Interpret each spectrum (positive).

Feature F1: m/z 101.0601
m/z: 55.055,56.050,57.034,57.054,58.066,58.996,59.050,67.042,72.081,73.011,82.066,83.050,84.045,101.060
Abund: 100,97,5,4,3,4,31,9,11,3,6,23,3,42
annotation: C4H7+ loss of CH2O2,-,C3H5O+ loss of C2H4O,-,-,-,C3H7O+ loss of C2H2O,-,-,-,-,C5H7O+ loss of H2O,-,C5H9O2+ precursor
ID: Composition C5H9O2+; not identified further. May be an in-source fragment. Confidence 1.00. RT 541 s. CE 30.

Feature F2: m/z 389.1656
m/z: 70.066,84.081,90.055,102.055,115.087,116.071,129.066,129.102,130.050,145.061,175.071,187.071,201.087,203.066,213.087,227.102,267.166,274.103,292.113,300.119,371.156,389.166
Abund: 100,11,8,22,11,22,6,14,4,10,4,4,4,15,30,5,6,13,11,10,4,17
annotation: C4H8N+,C5H10N+,C3H8NO2+,C4H8NO2+,C5H11N2O+,C5H10NO2+,C5H9N2O2+,C6H13N2O+,C5H8NO3+,C5H9N2O3+,C6H11N2O4+,C7H11N2O4+,C8H13N2O4+ loss of C7H12N2O4,C7H11N2O5+ loss of C8H14N2O3,C9H13N2O4+ loss of C6H12N2O4,C10H15N2O4+ loss of C5H10N2O4,-,C10H16N3O6+ loss of C5H9NO2,C10H18N3O7+ loss of C5H7NO,C12H18N3O6+ loss of C3H7NO2,C15H23N4O7+ loss of H2O,C15H25N4O8+ precursor
ID: Ion C15H25N4O8+, likely [M+H]+ of C15H24N4O8; structure open. Confidence 0.98. RT 542 s. CE 30.
Chance of each structure for C15H24N4O8 [M+H]+: CC(NC(=O)C(CO)NC(=O)C(CC(=O)O)NC(=O)C1CCCN1)C(=O)O (in silico), p=0.12; other, p=0.88

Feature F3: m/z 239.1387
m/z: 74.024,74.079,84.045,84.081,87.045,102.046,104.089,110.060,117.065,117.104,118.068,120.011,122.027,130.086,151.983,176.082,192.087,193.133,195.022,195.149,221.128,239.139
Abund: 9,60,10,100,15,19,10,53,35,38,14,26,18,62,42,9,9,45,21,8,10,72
annotation: C2H4NO2+ loss of C10H15NO,-,C4H6NO+ loss of C8H13NO2,C5H10N+ loss of C7H9NO3,C4H7O2+ loss of C8H12N2O,-,-,C6H8NO+ loss of C6H11NO2,C4H9N2O2+ loss of C8H10O,-,-,-,-,C6H12NO2+ loss of C6H7NO,-,-,-,C11H17N2O+ loss of CH2O2,-,C11H19N2O+ loss of CO2,C12H17N2O2+ loss of H2O,C12H19N2O3+ precursor
ID: Composition C12H19N2O3+; not identified further. Likely class: Carboxylic acids and derivatives. Confidence 0.92. RT 543 s. CE 30.

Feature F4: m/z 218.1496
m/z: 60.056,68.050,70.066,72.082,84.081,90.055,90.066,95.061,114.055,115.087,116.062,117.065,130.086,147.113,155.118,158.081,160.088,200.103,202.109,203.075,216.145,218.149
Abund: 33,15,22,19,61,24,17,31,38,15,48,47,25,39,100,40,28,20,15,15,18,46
annotation: -,C4H6N+ loss of C5H14N2O3,C4H8N+ loss of C5H12N2O3,C4H10N+ loss of C5H10N2O3,C5H10N+ loss of C4H10N2O3,C3H8NO2+ loss of C6H12N2O,-,C5H7N2+ loss of C4H13NO3,C5H8NO2+ loss of C4H12N2O,C5H11N2O+ loss of C4H9NO2,-,C4H9N2O2+ loss of C5H11NO,C6H12NO2+ loss of C3H8N2O,C6H15N2O2+ loss of C3H5NO,C8H15N2O+ loss of CH5NO2,C7H12NO3+ loss of C2H8N2,-,-,-,-,-,C9H20N3O3+ precursor
ID: Composition C9H20N3O3+; not identified further. Confidence 0.94. RT 544 s. CE 30.

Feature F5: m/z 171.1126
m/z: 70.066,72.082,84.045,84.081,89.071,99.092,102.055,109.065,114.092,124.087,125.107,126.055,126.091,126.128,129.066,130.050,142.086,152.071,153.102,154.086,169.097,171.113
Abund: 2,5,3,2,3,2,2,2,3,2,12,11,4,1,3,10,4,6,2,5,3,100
annotation: C4H8N+ loss of C4H7NO2,C4H10N+ loss of C4H5NO2,C4H6NO+ loss of C4H9NO,C5H10N+ loss of C3H5NO2,C3H9N2O+ loss of C5H6O,C5H11N2+ loss of C3H4O2,C4H8NO2+ loss of C4H7N,C7H9O+ loss of CH6N2O,C6H12NO+ loss of C2H3NO,-,C7H13N2+ loss of CH2O2,C6H8NO2+ loss of C2H7N,C7H12NO+ loss of CH3NO,-,C5H9N2O2+ loss of C3H6,-,C7H12NO2+ loss of CH3N,-,C8H13N2O+ loss of H2O,C8H12NO2+ loss of NH3,-,C8H15N2O2+ precursor
ID: Composition C8H15N2O2+; not identified further. Confidence 0.99. RT 545 s. CE 30.

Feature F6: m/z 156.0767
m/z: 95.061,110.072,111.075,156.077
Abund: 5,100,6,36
annotation: C5H7N2+ loss of CH3NO2,C5H8N3+ histidine immonium,-,C6H10N3O2+ precursor
ID: histidine, NC(Cc1c[nH]cn1)C(=O)O; C6H9N3O2, [M+H]+. No standard was run. Confidence 0.91. RT 546 s. CE 30.
Chance of each structure for C6H9N3O2 [M+H]+: histidine, NC(Cc1c[nH]cn1)C(=O)O, p=0.91; other, p=0.09

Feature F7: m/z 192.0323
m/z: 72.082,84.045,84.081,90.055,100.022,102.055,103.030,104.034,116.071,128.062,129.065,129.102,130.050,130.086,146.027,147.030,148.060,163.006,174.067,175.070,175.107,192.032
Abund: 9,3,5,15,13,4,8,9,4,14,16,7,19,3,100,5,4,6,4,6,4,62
annotation: C4H10N+ loss of C2O4S,-,C5H10N+ loss of CO4S,C3H8NO2+ loss of C3H2O2S,C4H6NS+ loss of C2H4O4,-,-,C3H6NO3+ loss of C3H4OS,-,-,-,-,C5H8NO3+ loss of CH2OS,-,C5H8NO2S+ loss of CH2O2,-,C5H10NO4+ loss of CS,C5H7O4S+ loss of CH3N,-,-,-,C6H10NO4S+ precursor
ID: Ion C6H10NO4S+, likely [M+H]+ of C6H9NO4S; structure open. Confidence 0.86. RT 547 s. CE 30.
Chance of each structure for C6H9NO4S [M+H]+: 2-methyl-1,3-thiazolidine-2,4-dicarboxylic acid, CC1(C(=O)O)NC(C(=O)O)CS1, p=0.10; thiomorpholine-3,5-dicarboxylic acid, O=C(O)C1CSCC(C(=O)O)N1, p=0.08; other, p=0.82

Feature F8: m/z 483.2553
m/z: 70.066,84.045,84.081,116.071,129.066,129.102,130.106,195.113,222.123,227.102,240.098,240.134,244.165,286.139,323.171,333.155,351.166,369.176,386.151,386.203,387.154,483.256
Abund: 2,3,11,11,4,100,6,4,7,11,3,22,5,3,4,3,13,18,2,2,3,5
annotation: -,-,C5H10N+,C5H10NO2+,C5H9N2O2+,C6H13N2O+,-,C10H15N2O2+,C11H16N3O2+,C10H15N2O4+,-,C11H18N3O3+,C11H22N3O3+,-,-,-,C16H23N4O5+ loss of C5H12N2O2,C16H25N4O6+ loss of C5H10N2O,-,-,-,C21H35N6O7+ precursor
ID: Ion C21H35N6O7+, likely [M+H]+ of C21H34N6O7; structure open. Confidence 0.94. RT 547 s. CE 30.
Chance of each structure for C21H34N6O7 [M+H]+: NCCCCC(NC(=O)C(CCC(N)=O)NC(=O)C1CCC(=O)N1)C(=O)N1CCCC1C(=O)O (in silico), p=0.20; other, p=0.80

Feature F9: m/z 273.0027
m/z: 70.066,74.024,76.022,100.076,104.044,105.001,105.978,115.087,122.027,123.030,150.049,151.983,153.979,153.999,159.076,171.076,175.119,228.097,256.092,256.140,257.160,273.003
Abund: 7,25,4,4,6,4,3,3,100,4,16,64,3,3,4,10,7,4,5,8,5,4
annotation: C4H8N+,C2H4NO2+ loss of C4H9NO2S3,C2H6NS+ loss of C4H7NO4S2,-,-,-,-,-,C3H8NO2S+ loss of C3H5NO2S2,-,-,C3H6NO2S2+ loss of C3H7NO2S,-,-,-,-,-,-,-,-,-,C6H13N2O4S3+ precursor
ID: Ion C6H13N2O4S3+, likely [M+H]+ of C6H12N2O4S3; structure open. Confidence 0.91. RT 548 s. CE 30.
Chance of each structure for C6H12N2O4S3 [M+H]+: Bis(2-amino-2-carboxyethyl)trisulfide, NC(CSSSCC(N)C(=O)O)C(=O)O, p=0.48; NC(CSSC(S)C(N)C(=O)O)C(=O)O, p=0.03; NC(CSSCC(N)(S)C(=O)O)C(=O)O, p=0.03; other, p=0.46

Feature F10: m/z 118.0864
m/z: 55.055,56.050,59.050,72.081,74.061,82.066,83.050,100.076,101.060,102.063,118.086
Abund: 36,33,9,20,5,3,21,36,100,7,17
annotation: C4H7+ loss of CH5NO2,C3H6N+ loss of C2H6O2,C3H7O+ loss of C2H5NO,C4H10N+ loss of CH2O2,-,C5H8N+ loss of 2 H2O,C5H7O+ loss of H2O + NH3,C5H10NO+ loss of H2O,C5H9O2+ loss of NH3,-,C5H12NO2+ precursor
ID: Level 3: C5H11NO2 | [M+H]+ | 5-aminopentanoate or isomer | NCCCCC(=O)O The isomer 3-Amino-2,2-dimethylpropanoic acid (CC(C)(CN)C(=O)O) fits about as well. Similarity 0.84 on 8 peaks. RT 549 s. CE 30.

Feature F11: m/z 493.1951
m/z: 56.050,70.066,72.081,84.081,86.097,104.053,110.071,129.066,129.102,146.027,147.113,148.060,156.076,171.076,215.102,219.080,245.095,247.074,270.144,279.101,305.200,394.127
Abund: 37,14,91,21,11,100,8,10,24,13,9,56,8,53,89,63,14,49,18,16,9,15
annotation: C3H6N+,C4H8N+,C4H10N+,C5H10N+,C5H12N+,C4H10NS+,C5H8N3+,C5H9N2O2+,C6H13N2O+,C5H8NO2S+,C6H15N2O2+,C5H10NO4+,C6H10N3O2+,C7H11N2O3+,C9H15N2O4+,C8H15N2O3S+,-,-,C12H20N3O4+,-,C13H29N4O2S+ loss of C6H4O7,C14H24N3O8S+ loss of C5H9NO
ID: Ion C19H33N4O9S+, likely [M+H]+ of C19H32N4O9S; structure open. Confidence 0.94. RT 550 s. CE 30.
Chance of each structure for C19H32N4O9S [M+H]+: CSCCC(NC(=O)C(CC(=O)O)NC(=O)C(N)C(C)C)C(=O)NC(CCC(=O)O)C(=O)O (in silico), p=0.16; other, p=0.84

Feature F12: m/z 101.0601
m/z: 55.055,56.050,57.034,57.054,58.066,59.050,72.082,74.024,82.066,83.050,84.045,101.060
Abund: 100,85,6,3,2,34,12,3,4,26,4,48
annotation: C4H7+ loss of CH2O2,-,C3H5O+ loss of C2H4O,-,-,C3H7O+ loss of C2H2O,-,-,-,C5H7O+ loss of H2O,-,C5H9O2+ precursor
ID: Ion C5H9O2+, likely [M+H]+ of C5H8O2; structure open. Confidence 0.98. RT 552 s. CE 30.
Chance of each structure for C5H8O2 [M+H]+: 5-valerolactone, O=C1CCCCO1, p=0.36; 4-pentenoic acid, C=CCCC(=O)O, p=0.05; Gamma-Valerolactone, CC1CCC(=O)O1, p=0.05; Glutaraldehyde, O=CCCCC=O, p=0.03; other, p=0.51

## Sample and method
Species: Mus musculus gut microbiota
Instrument: Thermo Q Exactive Orbitrap
Time: 24 h
Dose: 4 g/L
Method: HILIC positive mode
Treatment: 13C-inulin
Material: culture medium of fecal microbiota
Sample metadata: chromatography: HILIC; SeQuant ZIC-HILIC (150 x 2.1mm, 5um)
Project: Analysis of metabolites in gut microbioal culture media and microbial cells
